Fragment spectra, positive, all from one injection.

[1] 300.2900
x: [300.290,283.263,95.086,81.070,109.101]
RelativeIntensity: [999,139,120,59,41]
Composition C18H38NO2+; not identified further. Elutes at 14.6 min.
Annotated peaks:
300.290 precursor
283.263 C18H35O2+ loss of NH3
109.101 C8H13+
95.086 C7H11+
81.070 C6H9+

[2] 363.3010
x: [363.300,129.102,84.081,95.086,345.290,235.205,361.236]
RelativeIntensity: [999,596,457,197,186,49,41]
Composition C22H39N2O2+; not identified further. Class: Carboxylic acids and derivatives. Elutes at 14.7 min.
Annotated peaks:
363.300 precursor
345.290 C22H37N2O+ loss of H2O
235.205 C16H27O+
129.102 C6H13N2O+
95.086 C7H11+
84.081 C5H10N+

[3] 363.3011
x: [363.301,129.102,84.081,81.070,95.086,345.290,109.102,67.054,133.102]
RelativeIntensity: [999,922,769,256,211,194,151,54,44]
Composition C22H39N2O2+; not identified further. Class: Carboxylic acids and derivatives. Elutes at 14.7 min.
Annotated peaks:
363.301 precursor
345.290 C22H37N2O+ loss of H2O
133.102 C10H13+
129.102 C6H13N2O+
109.102 C8H13+
95.086 C7H11+
84.081 C5H10N+
81.070 C6H9+
67.054 C5H7+

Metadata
Species: Vibrio
Instrument: impact II
Strain: MCA32
Extract: Wet
Medium: agar
Title: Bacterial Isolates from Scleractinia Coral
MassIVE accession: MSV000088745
